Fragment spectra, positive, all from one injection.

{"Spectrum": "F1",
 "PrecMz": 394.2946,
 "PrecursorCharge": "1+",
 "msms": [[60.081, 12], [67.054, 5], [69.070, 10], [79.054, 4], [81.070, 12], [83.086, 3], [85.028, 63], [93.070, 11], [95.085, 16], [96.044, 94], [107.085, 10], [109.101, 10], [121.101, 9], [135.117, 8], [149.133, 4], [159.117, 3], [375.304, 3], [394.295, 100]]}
Ion formula probably C23H40NO4+. Estimated probability 0.79. Elutes at 342 s.
Peaks: 60.081: C3H10N+ | 67.054: C5H7+ | 69.070: C5H9+ | 81.070: C6H9+ | 85.028: C4H5O2+ | 93.070: C7H9+ | 95.085: C7H11+ | 96.044: C5H6NO+ | 107.085: C8H11+ | 109.101: C8H13+ | 121.101: C9H13+ | 135.117: C10H15+ | 394.295: C23H40NO4+ (precursor)

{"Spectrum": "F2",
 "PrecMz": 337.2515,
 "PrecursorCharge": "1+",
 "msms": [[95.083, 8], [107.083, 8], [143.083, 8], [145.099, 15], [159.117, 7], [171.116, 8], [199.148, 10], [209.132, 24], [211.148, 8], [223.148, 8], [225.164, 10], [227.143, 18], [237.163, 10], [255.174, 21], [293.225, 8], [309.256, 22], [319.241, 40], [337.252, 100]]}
Ion formula C24H33O+; adduct and structure open. Estimated probability 0.90. Elutes at 325 s.
Peaks: 159.117: C12H15+ loss of C12H18O | 171.116: C13H15+ loss of C11H18O | 199.148: C15H19+ loss of C9H14O | 209.132: C16H17+ loss of C8H16O | 211.148: C16H19+ loss of C8H14O | 223.148: C17H19+ loss of C7H14O | 225.164: C17H21+ loss of C7H12O | 227.143: C16H19O+ loss of C8H14 | 237.163: C18H21+ loss of C6H12O | 255.174: C18H23O+ loss of C6H10 | 293.225: C22H29+ loss of C2H4O | 309.256: C23H33+ loss of CO | 319.241: C24H31+ loss of H2O | 337.252: C24H33O+ (precursor)

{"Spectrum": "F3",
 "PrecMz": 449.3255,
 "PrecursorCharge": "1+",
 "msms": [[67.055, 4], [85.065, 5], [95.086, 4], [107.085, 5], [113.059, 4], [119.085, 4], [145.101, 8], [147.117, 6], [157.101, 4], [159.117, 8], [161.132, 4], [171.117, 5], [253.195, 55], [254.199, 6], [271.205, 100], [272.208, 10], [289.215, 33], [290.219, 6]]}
Likely formula C27H44O5 ([M+H]+, ion C27H45O5+). Estimated probability 0.96. Elutes at 324 s.
Peaks: 67.055: C5H7+ | 85.065: C5H9O+ | 95.086: C7H11+ | 107.085: C8H11+ | 113.059: C6H9O2+ | 119.085: C9H11+ | 145.101: C11H13+ | 147.117: C11H15+ | 159.117: C12H15+ | 171.117: C13H15+ | 271.205: C19H27O+ loss of C8H18O4 | 289.215: C19H29O2+ loss of C8H16O3
Structure candidates for C27H44O5 [M+H]+, most likely first: Asperagenin, CC1C2C(CC3C4CC(O)C5CC(O)CCC5(C)C4CCC32C)OC12CCC(C)(O)CO2, p=0.07 | CC1C2C(CC3C4CCC5CC(O)CC(O)C5(C)C4CCC32C)OC12CCC(C)(O)CO2, p=0.03 | something else, p=0.90

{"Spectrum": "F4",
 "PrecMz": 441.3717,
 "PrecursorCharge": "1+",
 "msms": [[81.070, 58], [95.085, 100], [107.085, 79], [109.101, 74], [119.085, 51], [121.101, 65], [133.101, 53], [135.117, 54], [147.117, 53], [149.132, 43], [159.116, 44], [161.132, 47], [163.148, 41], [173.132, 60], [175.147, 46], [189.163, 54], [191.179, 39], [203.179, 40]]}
Ion formula C30H49O2+; adduct and structure open. Estimated probability 1.00. Elutes at 324 s.
Peaks: 81.070: C6H9+ | 95.085: C7H11+ | 107.085: C8H11+ | 109.101: C8H13+ | 119.085: C9H11+ | 121.101: C9H13+ | 133.101: C10H13+ | 135.117: C10H15+ | 147.117: C11H15+ | 149.132: C11H17+ | 159.116: C12H15+ | 161.132: C12H17+ | 163.148: C12H19+ | 173.132: C13H17+ | 175.147: C13H19+ | 189.163: C14H21+ | 191.179: C14H23+ | 203.179: C15H23+

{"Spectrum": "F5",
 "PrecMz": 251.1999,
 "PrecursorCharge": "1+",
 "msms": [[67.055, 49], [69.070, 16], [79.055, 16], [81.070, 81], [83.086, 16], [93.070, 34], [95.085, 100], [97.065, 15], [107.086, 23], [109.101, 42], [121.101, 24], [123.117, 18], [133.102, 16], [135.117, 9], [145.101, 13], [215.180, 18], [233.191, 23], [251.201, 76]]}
Ion formula C16H27O2+; adduct and structure open. Class: Fatty Acyls. Estimated probability 1.00. Elutes at 333 s.
Peaks: 67.055: C5H7+ loss of C11H20O2 | 69.070: C5H9+ loss of C11H18O2 | 79.055: C6H7+ loss of C10H20O2 | 81.070: C6H9+ loss of C10H18O2 | 83.086: C6H11+ loss of C10H16O2 | 93.070: C7H9+ loss of C9H18O2 | 95.085: C7H11+ loss of C9H16O2 | 97.065: C6H9O+ loss of C10H18O | 107.086: C8H11+ loss of C8H16O2 | 109.101: C8H13+ loss of C8H14O2 | 121.101: C9H13+ loss of C7H14O2 | 123.117: C9H15+ loss of C7H12O2 | 133.102: C10H13+ loss of C6H14O2 | 135.117: C10H15+ loss of C6H12O2 | 215.180: C16H23+ loss of 2 H2O | 233.191: C16H25O+ loss of H2O | 251.201: C16H27O2+ (precursor)

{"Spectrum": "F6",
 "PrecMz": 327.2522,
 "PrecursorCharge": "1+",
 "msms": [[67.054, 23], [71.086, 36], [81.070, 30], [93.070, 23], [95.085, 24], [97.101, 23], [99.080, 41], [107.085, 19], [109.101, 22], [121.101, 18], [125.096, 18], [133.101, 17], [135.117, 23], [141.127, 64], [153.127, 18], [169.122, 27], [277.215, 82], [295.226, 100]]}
Likely formula C19H34O4 ([M+H]+, ion C19H35O4+). Estimated probability 0.99. Elutes at 337 s.
Peaks: 67.054: C5H7+ | 71.086: C5H11+ | 81.070: C6H9+ | 93.070: C7H9+ | 95.085: C7H11+ | 97.101: C7H13+ | 99.080: C6H11O+ | 107.085: C8H11+ | 109.101: C8H13+ | 121.101: C9H13+ | 125.096: C8H13O+ | 133.101: C10H13+ loss of C9H22O4 | 135.117: C10H15+ loss of C9H20O4 | 141.127: C9H17O+ loss of C10H18O3 | 153.127: C10H17O+ loss of C9H18O3 | 169.122: C10H17O2+ loss of C9H18O2 | 277.215: C18H29O2+ loss of CH6O2 | 295.226: C18H31O3+ loss of CH4O
Structure candidates for C19H34O4 [M+H]+, most likely first: CCCCCC(=O)CCCC(=O)CCCCCCCC(=O)OC (in silico), p=0.12 | something else, p=0.88

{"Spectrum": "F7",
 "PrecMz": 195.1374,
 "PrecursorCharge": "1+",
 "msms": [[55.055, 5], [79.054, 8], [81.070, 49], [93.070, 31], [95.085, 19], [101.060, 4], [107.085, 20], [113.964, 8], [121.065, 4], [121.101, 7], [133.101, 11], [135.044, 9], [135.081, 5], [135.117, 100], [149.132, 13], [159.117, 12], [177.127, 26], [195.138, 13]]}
Ion formula C12H19O2+; adduct and structure open. Class: Lactones. Estimated probability 1.00. Elutes at 345 s.
Peaks: 55.055: C4H7+ loss of C8H12O2 | 79.054: C6H7+ loss of C6H12O2 | 81.070: C6H9+ loss of C6H10O2 | 93.070: C7H9+ loss of C5H10O2 | 95.085: C7H11+ loss of C5H8O2 | 101.060: C5H9O2+ loss of C7H10 | 107.085: C8H11+ loss of C4H8O2 | 121.065: C8H9O+ loss of C4H10O | 121.101: C9H13+ loss of C3H6O2 | 133.101: C10H13+ loss of C2H6O2 | 135.081: C9H11O+ loss of C3H8O | 135.117: C10H15+ loss of C2H4O2 | 149.132: C11H17+ loss of CH2O2 | 159.117: C12H15+ loss of 2 H2O | 177.127: C12H17O+ loss of H2O | 195.138: C12H19O2+ (precursor)

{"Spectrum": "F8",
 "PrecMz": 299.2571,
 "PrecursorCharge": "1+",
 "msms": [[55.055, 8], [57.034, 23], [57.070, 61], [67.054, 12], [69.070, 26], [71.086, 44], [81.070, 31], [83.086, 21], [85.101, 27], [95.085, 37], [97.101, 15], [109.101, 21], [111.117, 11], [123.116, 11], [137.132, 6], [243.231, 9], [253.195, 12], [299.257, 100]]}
Ion formula C18H35O3+; adduct and structure open. Estimated probability 1.00. Elutes at 341 s.
Peaks: 55.055: C4H7+ | 57.034: C3H5O+ | 57.070: C4H9+ | 67.054: C5H7+ | 69.070: C5H9+ | 71.086: C5H11+ | 81.070: C6H9+ | 83.086: C6H11+ | 85.101: C6H13+ | 95.085: C7H11+ | 97.101: C7H13+ | 109.101: C8H13+ loss of C10H22O3 | 111.117: C8H15+ loss of C10H20O3 | 123.116: C9H15+ loss of C9H20O3 | 137.132: C10H17+ loss of C8H18O3 | 243.231: C15H31O2+ loss of C3H4O | 299.257: C18H35O3+ (precursor)

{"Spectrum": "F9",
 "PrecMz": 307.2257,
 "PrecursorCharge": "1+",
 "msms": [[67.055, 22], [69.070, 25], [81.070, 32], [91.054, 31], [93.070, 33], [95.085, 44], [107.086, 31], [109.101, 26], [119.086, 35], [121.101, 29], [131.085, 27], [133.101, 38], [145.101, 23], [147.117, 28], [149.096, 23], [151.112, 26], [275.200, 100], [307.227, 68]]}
Ion formula C19H31O3+; adduct and structure open. Estimated probability 1.00. Elutes at 329 s.
Peaks: 67.055: C5H7+ | 69.070: C5H9+ | 81.070: C6H9+ | 91.054: C7H7+ | 93.070: C7H9+ | 95.085: C7H11+ | 107.086: C8H11+ | 109.101: C8H13+ loss of C11H18O3 | 119.086: C9H11+ loss of C10H20O3 | 121.101: C9H13+ loss of C10H18O3 | 131.085: C10H11+ loss of C9H20O3 | 133.101: C10H13+ loss of C9H18O3 | 145.101: C11H13+ loss of C8H18O3 | 147.117: C11H15+ loss of C8H16O3 | 149.096: C10H13O+ loss of C9H18O2 | 151.112: C10H15O+ loss of C9H16O2 | 275.200: C18H27O2+ loss of CH4O | 307.227: C19H31O3+ (precursor)

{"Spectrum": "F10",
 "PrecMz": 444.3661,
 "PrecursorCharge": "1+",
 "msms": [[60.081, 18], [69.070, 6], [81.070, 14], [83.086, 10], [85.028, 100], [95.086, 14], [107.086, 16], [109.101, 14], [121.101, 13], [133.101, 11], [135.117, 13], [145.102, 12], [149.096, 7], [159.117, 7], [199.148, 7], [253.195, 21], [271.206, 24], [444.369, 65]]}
Lipid: CAR 18:0;O (C25H49NO5, [M+H]+). Elutes at 340 s.
Peaks: 60.081: C3H10N+ | 69.070: C5H9+ | 81.070: C6H9+ | 83.086: C6H11+ | 85.028: C4H5O2+ | 95.086: C7H11+ | 107.086: C8H11+ | 109.101: C8H13+ | 121.101: C9H13+ | 133.101: C10H13+ | 135.117: C10H15+ | 145.102: C11H13+ | 149.096: C10H13O+ | 159.117: C12H15+ | 199.148: C15H19+ | 444.369: C25H50NO5+ (precursor)

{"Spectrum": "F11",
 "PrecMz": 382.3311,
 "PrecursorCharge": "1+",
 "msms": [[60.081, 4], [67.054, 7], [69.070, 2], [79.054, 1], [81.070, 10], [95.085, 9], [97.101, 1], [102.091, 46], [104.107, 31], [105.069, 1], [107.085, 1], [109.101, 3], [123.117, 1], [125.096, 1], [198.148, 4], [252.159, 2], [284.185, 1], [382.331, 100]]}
Ion formula C23H44NO3+; adduct and structure open. Estimated probability 1.00. Elutes at 333 s.
Peaks: 60.081: C3H10N+ | 67.054: C5H7+ | 69.070: C5H9+ | 81.070: C6H9+ | 95.085: C7H11+ | 102.091: C5H12NO+ | 104.107: C5H14NO+ | 109.101: C8H13+ | 198.148: C11H20NO2+ loss of C12H24O | 382.331: C23H44NO3+ (precursor)

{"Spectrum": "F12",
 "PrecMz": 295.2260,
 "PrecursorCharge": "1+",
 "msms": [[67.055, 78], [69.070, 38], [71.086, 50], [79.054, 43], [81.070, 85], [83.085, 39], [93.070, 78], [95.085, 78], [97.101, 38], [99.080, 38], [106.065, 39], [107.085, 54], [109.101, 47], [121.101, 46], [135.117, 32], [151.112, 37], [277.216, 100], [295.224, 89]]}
Lipid FA 18:3;O (C18H30O3, [M+H]+), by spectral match. Elutes at 343 s.
Peaks: 67.055: C5H7+ | 69.070: C5H9+ | 71.086: C5H11+ | 79.054: C6H7+ | 81.070: C6H9+ | 83.085: C6H11+ | 93.070: C7H9+ | 95.085: C7H11+ | 97.101: C7H13+ loss of C11H18O3 | 99.080: C6H11O+ loss of C12H20O2 | 107.085: C8H11+ loss of C10H20O3 | 109.101: C8H13+ loss of C10H18O3 | 121.101: C9H13+ loss of C9H18O3 | 135.117: C10H15+ loss of C8H16O3 | 151.112: C10H15O+ loss of C8H16O2 | 277.216: C18H29O2+ loss of H2O | 295.224: C18H31O3+ (precursor)

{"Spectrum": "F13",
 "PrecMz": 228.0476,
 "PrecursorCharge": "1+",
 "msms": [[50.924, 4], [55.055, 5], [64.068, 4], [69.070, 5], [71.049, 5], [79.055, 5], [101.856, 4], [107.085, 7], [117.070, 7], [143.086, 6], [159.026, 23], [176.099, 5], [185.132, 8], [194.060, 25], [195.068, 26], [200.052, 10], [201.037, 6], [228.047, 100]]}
Likely formula C13H9NOS ([M+H]+, ion C13H10NOS+). Estimated probability 0.74. Elutes at 336 s.
Peaks: 159.026: C10H7S+ loss of C3H3NO | 194.060: C13H8NO+ loss of H2S | 195.068: C13H9NO+• | 200.052: C12H10NS+ loss of CO | 201.037: C12H9OS+ loss of HCN | 228.047: C13H10NOS+ (precursor)
Structure candidates for C13H9NOS [M+H]+, most likely first: 2-(1,3-benzothiazol-2-yl)phenol, Oc1ccccc1-c1nc2ccccc2s1, p=0.14 | Nc1ccc2c(c1)C(=O)c1cccc(S)c1-2 (in silico), p=0.08 | Oc1cccc2cc(-c3ccsc3)cnc12 (in silico), p=0.03 | something else, p=0.75

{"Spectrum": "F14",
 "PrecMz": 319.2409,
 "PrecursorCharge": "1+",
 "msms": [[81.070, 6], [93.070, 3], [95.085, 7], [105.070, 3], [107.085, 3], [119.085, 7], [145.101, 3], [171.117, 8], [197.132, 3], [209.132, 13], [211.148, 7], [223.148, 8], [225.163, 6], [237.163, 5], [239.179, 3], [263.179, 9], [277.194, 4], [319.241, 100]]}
Ion formula C24H31+; adduct and structure open. Estimated probability 0.90. Elutes at 326 s.
Peaks: 81.070: C6H9+ | 93.070: C7H9+ | 95.085: C7H11+ | 105.070: C8H9+ | 107.085: C8H11+ | 119.085: C9H11+ | 145.101: C11H13+ loss of C13H18 | 171.117: C13H15+ loss of C11H16 | 197.132: C15H17+ loss of C9H14 | 209.132: C16H17+ loss of C8H14 | 211.148: C16H19+ loss of C8H12 | 223.148: C17H19+ loss of C7H12 | 225.163: C17H21+ loss of C7H10 | 237.163: C18H21+ loss of C6H10 | 239.179: C18H23+ loss of C6H8 | 263.179: C20H23+ loss of C4H8 | 277.194: C21H25+ loss of C3H6 | 319.241: C24H31+ (precursor)

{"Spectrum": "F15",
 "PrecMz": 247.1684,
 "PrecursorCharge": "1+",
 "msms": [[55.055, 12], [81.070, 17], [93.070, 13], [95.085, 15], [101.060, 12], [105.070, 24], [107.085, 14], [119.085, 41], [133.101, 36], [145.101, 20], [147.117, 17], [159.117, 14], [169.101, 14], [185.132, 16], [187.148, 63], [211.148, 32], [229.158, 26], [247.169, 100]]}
Ion formula C16H23O2+; adduct and structure open. Estimated probability 1.00. Elutes at 345 s.
Peaks: 55.055: C4H7+ loss of C12H16O2 | 81.070: C6H9+ loss of C10H14O2 | 93.070: C7H9+ loss of C9H14O2 | 95.085: C7H11+ loss of C9H12O2 | 101.060: C5H9O2+ loss of C11H14 | 105.070: C8H9+ loss of C8H14O2 | 107.085: C8H11+ loss of C8H12O2 | 119.085: C9H11+ loss of C7H12O2 | 133.101: C10H13+ loss of C6H10O2 | 145.101: C11H13+ loss of C5H10O2 | 147.117: C11H15+ loss of C5H8O2 | 159.117: C12H15+ loss of C4H8O2 | 169.101: C13H13+ loss of C3H10O2 | 185.132: C14H17+ loss of C2H6O2 | 187.148: C14H19+ loss of C2H4O2 | 211.148: C16H19+ loss of 2 H2O | 229.158: C16H21O+ loss of H2O | 247.169: C16H23O2+ (precursor)

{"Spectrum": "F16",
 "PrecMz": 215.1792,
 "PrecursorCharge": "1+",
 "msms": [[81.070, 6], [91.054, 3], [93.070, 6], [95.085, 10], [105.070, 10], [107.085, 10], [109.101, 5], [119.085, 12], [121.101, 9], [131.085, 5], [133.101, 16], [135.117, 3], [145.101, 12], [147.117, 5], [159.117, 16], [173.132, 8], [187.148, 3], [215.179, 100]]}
Ion formula C16H23+; adduct and structure open. Estimated probability 1.00. Elutes at 344 s.
Peaks: 81.070: C6H9+ loss of C10H14 | 91.054: C7H7+ loss of C9H16 | 93.070: C7H9+ loss of C9H14 | 95.085: C7H11+ loss of C9H12 | 105.070: C8H9+ loss of C8H14 | 107.085: C8H11+ loss of C8H12 | 109.101: C8H13+ loss of C8H10 | 119.085: C9H11+ loss of C7H12 | 121.101: C9H13+ loss of C7H10 | 131.085: C10H11+ loss of C6H12 | 133.101: C10H13+ loss of C6H10 | 135.117: C10H15+ loss of C6H8 | 145.101: C11H13+ loss of C5H10 | 147.117: C11H15+ loss of C5H8 | 159.117: C12H15+ loss of C4H8 | 173.132: C13H17+ loss of C3H6 | 187.148: C14H19+ loss of C2H4 | 215.179: C16H23+ (precursor)

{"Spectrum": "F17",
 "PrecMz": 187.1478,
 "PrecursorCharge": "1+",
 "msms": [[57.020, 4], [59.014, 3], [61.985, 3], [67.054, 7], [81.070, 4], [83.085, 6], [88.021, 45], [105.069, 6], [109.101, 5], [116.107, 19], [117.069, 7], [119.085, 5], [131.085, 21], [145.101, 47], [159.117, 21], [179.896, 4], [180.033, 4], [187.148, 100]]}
Ion formula C14H19+; adduct and structure open. Estimated probability 1.00. Elutes at 341 s.
Peaks: 67.054: C5H7+ loss of C9H12 | 81.070: C6H9+ loss of C8H10 | 83.085: C6H11+ loss of C8H8 | 105.069: C8H9+ loss of C6H10 | 109.101: C8H13+ loss of C6H6 | 117.069: C9H9+ loss of C5H10 | 119.085: C9H11+ loss of C5H8 | 131.085: C10H11+ loss of C4H8 | 145.101: C11H13+ loss of C3H6 | 159.117: C12H15+ loss of C2H4 | 187.148: C14H19+ (precursor)

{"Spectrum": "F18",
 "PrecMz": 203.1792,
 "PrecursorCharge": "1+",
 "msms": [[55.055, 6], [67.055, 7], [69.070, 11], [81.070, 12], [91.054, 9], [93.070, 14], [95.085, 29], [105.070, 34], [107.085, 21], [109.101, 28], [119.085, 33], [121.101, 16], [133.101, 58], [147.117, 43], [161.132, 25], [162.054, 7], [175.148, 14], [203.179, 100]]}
Ion formula C15H23+; adduct and structure open. Estimated probability 1.00. Elutes at 335 s.
Peaks: 55.055: C4H7+ loss of C11H16 | 67.055: C5H7+ loss of C10H16 | 69.070: C5H9+ loss of C10H14 | 81.070: C6H9+ loss of C9H14 | 91.054: C7H7+ loss of C8H16 | 93.070: C7H9+ loss of C8H14 | 95.085: C7H11+ loss of C8H12 | 105.070: C8H9+ loss of C7H14 | 107.085: C8H11+ loss of C7H12 | 109.101: C8H13+ loss of C7H10 | 119.085: C9H11+ loss of C6H12 | 121.101: C9H13+ loss of C6H10 | 133.101: C10H13+ loss of C5H10 | 147.117: C11H15+ loss of C4H8 | 161.132: C12H17+ loss of C3H6 | 175.148: C13H19+ loss of C2H4 | 203.179: C15H23+ (precursor)

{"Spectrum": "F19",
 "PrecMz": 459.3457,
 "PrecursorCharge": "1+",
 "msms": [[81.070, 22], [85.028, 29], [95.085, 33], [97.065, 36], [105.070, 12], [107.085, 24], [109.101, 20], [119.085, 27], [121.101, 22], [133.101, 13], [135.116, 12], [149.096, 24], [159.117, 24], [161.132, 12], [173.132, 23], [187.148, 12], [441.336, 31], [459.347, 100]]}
Ion formula C29H47O4+; adduct and structure open. Estimated probability 1.00. Elutes at 329 s.
Peaks: 81.070: C6H9+ | 85.028: C4H5O2+ | 95.085: C7H11+ | 97.065: C6H9O+ | 105.070: C8H9+ | 107.085: C8H11+ | 109.101: C8H13+ | 119.085: C9H11+ | 121.101: C9H13+ | 133.101: C10H13+ | 135.116: C10H15+ | 149.096: C10H13O+ | 159.117: C12H15+ | 161.132: C12H17+ | 173.132: C13H17+ | 187.148: C14H19+ | 441.336: C29H45O3+ loss of H2O | 459.347: C29H47O4+ (precursor)

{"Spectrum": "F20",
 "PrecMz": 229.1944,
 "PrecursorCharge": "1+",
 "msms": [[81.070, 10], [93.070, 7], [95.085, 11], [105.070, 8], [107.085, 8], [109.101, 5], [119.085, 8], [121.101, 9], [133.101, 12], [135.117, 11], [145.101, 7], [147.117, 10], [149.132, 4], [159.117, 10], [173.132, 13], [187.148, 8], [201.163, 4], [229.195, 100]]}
Ion formula C17H25+; adduct and structure open. Estimated probability 0.99. Elutes at 344 s.
Peaks: 81.070: C6H9+ loss of C11H16 | 93.070: C7H9+ loss of C10H16 | 95.085: C7H11+ loss of C10H14 | 105.070: C8H9+ loss of C9H16 | 107.085: C8H11+ loss of C9H14 | 109.101: C8H13+ loss of C9H12 | 119.085: C9H11+ loss of C8H14 | 121.101: C9H13+ loss of C8H12 | 133.101: C10H13+ loss of C7H12 | 135.117: C10H15+ loss of C7H10 | 145.101: C11H13+ loss of C6H12 | 147.117: C11H15+ loss of C6H10 | 149.132: C11H17+ loss of C6H8 | 159.117: C12H15+ loss of C5H10 | 173.132: C13H17+ loss of C4H8 | 187.148: C14H19+ loss of C3H6 | 201.163: C15H21+ loss of C2H4 | 229.195: C17H25+ (precursor)

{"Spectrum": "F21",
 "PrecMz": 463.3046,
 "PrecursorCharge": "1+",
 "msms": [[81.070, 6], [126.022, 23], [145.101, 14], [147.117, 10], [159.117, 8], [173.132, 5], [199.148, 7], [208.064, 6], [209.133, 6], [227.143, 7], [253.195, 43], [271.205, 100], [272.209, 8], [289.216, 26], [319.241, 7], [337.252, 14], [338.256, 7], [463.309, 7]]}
Likely formula C27H42O6 ([M+H]+, ion C27H43O6+). Estimated probability 0.99. Elutes at 343 s.
Peaks: 81.070: C6H9+ | 145.101: C11H13+ | 147.117: C11H15+ | 159.117: C12H15+ | 173.132: C13H17+ | 199.148: C15H19+ | 209.133: C16H17+ | 227.143: C16H19O+ | 253.195: C19H25+ | 271.205: C19H27O+ loss of C8H16O5 | 289.216: C19H29O2+ loss of C8H14O4 | 319.241: C24H31+ loss of C3H12O6 | 337.252: C24H33O+ loss of C3H10O5 | 463.309: C27H43O6+ (precursor)

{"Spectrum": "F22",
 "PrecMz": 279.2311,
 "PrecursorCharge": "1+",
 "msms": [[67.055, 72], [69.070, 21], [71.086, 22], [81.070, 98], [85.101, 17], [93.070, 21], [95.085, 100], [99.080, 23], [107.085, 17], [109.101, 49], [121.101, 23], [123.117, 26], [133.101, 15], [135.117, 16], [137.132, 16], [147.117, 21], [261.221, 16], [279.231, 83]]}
Ion formula C18H31O2+; adduct and structure open. Estimated probability 1.00. Elutes at 332 s.
Peaks: 67.055: C5H7+ | 69.070: C5H9+ | 71.086: C5H11+ | 81.070: C6H9+ loss of C12H22O2 | 85.101: C6H13+ loss of C12H18O2 | 93.070: C7H9+ loss of C11H22O2 | 95.085: C7H11+ loss of C11H20O2 | 99.080: C6H11O+ loss of C12H20O | 107.085: C8H11+ loss of C10H20O2 | 109.101: C8H13+ loss of C10H18O2 | 121.101: C9H13+ loss of C9H18O2 | 123.117: C9H15+ loss of C9H16O2 | 133.101: C10H13+ loss of C8H18O2 | 135.117: C10H15+ loss of C8H16O2 | 137.132: C10H17+ loss of C8H14O2 | 147.117: C11H15+ loss of C7H16O2 | 261.221: C18H29O+ loss of H2O | 279.231: C18H31O2+ (precursor)

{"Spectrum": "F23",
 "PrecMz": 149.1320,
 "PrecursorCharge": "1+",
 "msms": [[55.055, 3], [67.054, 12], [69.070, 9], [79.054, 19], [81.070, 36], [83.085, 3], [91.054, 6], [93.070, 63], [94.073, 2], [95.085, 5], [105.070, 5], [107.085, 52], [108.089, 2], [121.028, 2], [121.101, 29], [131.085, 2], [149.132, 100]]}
Ion formula C11H17+; adduct and structure open. Estimated probability 1.00. Elutes at 327 s.
Peaks: 55.055: C4H7+ loss of C7H10 | 67.054: C5H7+ loss of C6H10 | 69.070: C5H9+ loss of C6H8 | 79.054: C6H7+ loss of C5H10 | 81.070: C6H9+ loss of C5H8 | 83.085: C6H11+ loss of C5H6 | 91.054: C7H7+ loss of C4H10 | 93.070: C7H9+ loss of C4H8 | 95.085: C7H11+ loss of C4H6 | 105.070: C8H9+ loss of C3H8 | 107.085: C8H11+ loss of C3H6 | 121.101: C9H13+ loss of C2H4 | 149.132: C11H17+ (precursor)

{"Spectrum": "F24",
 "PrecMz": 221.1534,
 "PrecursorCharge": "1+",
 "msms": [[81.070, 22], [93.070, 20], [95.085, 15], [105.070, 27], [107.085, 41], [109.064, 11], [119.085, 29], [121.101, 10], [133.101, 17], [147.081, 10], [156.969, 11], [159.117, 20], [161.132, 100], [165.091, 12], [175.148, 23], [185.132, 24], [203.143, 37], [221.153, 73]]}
Likely formula C14H20O2 ([M+H]+, ion C14H21O2+). Estimated probability 0.86. Elutes at 344 s.
Peaks: 81.070: C6H9+ loss of C8H12O2 | 93.070: C7H9+ loss of C7H12O2 | 95.085: C7H11+ loss of C7H10O2 | 105.070: C8H9+ loss of C6H12O2 | 107.085: C8H11+ loss of C6H10O2 | 109.064: C7H9O+ loss of C7H12O | 119.085: C9H11+ loss of C5H10O2 | 121.101: C9H13+ loss of C5H8O2 | 133.101: C10H13+ loss of C4H8O2 | 147.081: C10H11O+ loss of C4H10O | 159.117: C12H15+ loss of C2H6O2 | 161.132: C12H17+ loss of C2H4O2 | 165.091: C10H13O2+ loss of C4H8 | 175.148: C13H19+ loss of CH2O2 | 185.132: C14H17+ loss of 2 H2O | 203.143: C14H19O+ loss of H2O | 221.153: C14H21O2+ (precursor)

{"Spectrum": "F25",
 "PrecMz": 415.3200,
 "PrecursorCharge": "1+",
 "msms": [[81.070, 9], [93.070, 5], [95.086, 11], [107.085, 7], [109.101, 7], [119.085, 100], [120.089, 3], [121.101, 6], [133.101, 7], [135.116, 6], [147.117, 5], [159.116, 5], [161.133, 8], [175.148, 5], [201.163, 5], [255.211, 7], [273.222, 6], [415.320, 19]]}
Ion formula C27H43O3+; adduct and structure open. Estimated probability 1.00. Elutes at 342 s.
Peaks: 81.070: C6H9+ | 93.070: C7H9+ | 95.086: C7H11+ | 107.085: C8H11+ | 109.101: C8H13+ | 119.085: C9H11+ | 121.101: C9H13+ | 133.101: C10H13+ | 135.116: C10H15+ | 147.117: C11H15+ | 159.116: C12H15+ | 161.133: C12H17+ | 175.148: C13H19+ | 201.163: C15H21+ | 255.211: C19H27+ loss of C8H16O3 | 273.222: C19H29O+ loss of C8H14O2 | 415.320: C27H43O3+ (precursor)

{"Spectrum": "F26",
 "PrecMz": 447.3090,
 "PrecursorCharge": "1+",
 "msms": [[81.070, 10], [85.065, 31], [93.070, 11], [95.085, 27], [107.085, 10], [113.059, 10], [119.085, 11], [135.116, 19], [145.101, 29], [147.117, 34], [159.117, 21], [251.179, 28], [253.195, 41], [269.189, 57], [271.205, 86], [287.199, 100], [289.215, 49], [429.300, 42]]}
Ion formula C27H43O5+; adduct and structure open. Estimated probability 1.00. Elutes at 327 s.
Peaks: 81.070: C6H9+ | 85.065: C5H9O+ | 93.070: C7H9+ | 95.085: C7H11+ | 107.085: C8H11+ | 113.059: C6H9O2+ | 119.085: C9H11+ | 135.116: C10H15+ | 145.101: C11H13+ | 147.117: C11H15+ | 159.117: C12H15+ | 253.195: C19H25+ loss of C8H18O5 | 269.189: C19H25O+ loss of C8H18O4 | 271.205: C19H27O+ loss of C8H16O4 | 287.199: C19H27O2+ loss of C8H16O3 | 289.215: C19H29O2+ loss of C8H14O3 | 429.300: C27H41O4+ loss of H2O

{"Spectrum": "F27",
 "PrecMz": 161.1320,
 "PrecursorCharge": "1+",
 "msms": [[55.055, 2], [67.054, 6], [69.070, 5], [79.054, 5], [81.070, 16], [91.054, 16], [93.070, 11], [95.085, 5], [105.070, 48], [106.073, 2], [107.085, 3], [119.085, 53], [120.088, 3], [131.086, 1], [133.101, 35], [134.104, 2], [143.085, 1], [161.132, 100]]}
Ion formula C12H17+; adduct and structure open. Estimated probability 0.99. Elutes at 345 s.
Peaks: 67.054: C5H7+ loss of C7H10 | 69.070: C5H9+ loss of C7H8 | 79.054: C6H7+ loss of C6H10 | 81.070: C6H9+ loss of C6H8 | 91.054: C7H7+ loss of C5H10 | 93.070: C7H9+ loss of C5H8 | 95.085: C7H11+ loss of C5H6 | 105.070: C8H9+ loss of C4H8 | 107.085: C8H11+ loss of C4H6 | 119.085: C9H11+ loss of C3H6 | 133.101: C10H13+ loss of C2H4 | 161.132: C12H17+ (precursor)

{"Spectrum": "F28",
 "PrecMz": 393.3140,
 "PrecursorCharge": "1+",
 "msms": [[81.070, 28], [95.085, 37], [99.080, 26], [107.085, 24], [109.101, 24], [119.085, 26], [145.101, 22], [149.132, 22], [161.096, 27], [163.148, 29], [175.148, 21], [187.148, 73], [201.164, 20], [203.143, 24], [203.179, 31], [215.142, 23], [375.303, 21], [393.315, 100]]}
Ion formula C28H41O+; adduct and structure open. Estimated probability 0.98. Elutes at 335 s.
Peaks: 81.070: C6H9+ | 95.085: C7H11+ | 99.080: C6H11O+ | 107.085: C8H11+ | 109.101: C8H13+ | 119.085: C9H11+ | 145.101: C11H13+ | 149.132: C11H17+ | 161.096: C11H13O+ | 163.148: C12H19+ | 175.148: C13H19+ | 187.148: C14H19+ | 201.164: C15H21+ loss of C13H20O | 203.143: C14H19O+ loss of C14H22 | 203.179: C15H23+ loss of C13H18O | 375.303: C28H39+ loss of H2O | 393.315: C28H41O+ (precursor)

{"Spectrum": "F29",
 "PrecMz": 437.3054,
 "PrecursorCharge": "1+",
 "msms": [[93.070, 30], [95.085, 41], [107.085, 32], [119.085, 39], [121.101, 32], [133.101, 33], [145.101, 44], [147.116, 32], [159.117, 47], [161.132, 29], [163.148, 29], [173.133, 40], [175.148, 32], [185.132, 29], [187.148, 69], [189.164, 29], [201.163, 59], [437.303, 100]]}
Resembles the [M+H-H2O]+ spectrum of enoxolone (CC1(C(=O)O)CCC2(C)CCC3(C)C(=CC(=O)C4C5(C)CCC(O)C(C)(C)C5CCC43C)C2C1, m/z 453.3363); the precursor differs by -CH4. Ion formula C29H41O3+. Treat the relationship as a lead only. Elutes at 327 s.
Peaks: 93.070: C7H9+ | 95.085: C7H11+ | 107.085: C8H11+ | 119.085: C9H11+ | 121.101: C9H13+ | 133.101: C10H13+ | 145.101: C11H13+ | 147.116: C11H15+ | 159.117: C12H15+ | 161.132: C12H17+ | 163.148: C12H19+ | 173.133: C13H17+ | 175.148: C13H19+ | 185.132: C14H17+ | 187.148: C14H19+ | 189.164: C14H21+ | 201.163: C15H21+ | 437.303: C29H41O3+ (precursor)

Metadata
Source: Mus musculus
Acquired on: Q Exactive
Study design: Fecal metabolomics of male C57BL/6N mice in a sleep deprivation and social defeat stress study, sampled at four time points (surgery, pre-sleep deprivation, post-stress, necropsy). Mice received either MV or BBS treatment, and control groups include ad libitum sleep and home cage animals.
Latitude and longitude as deposited: 42.06 N, 87.67 W
Sleep: sleep deprivation
Extract: methanol-water (1:1)
Strain: C57BL/6N
Material: stool
Method: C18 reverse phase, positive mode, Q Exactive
Time: post stress
Treatment: MV
Dataset: ONR Primary - Stool
Keywords: sleep, GNPS, ONR, Stool, Metabolomics
Repository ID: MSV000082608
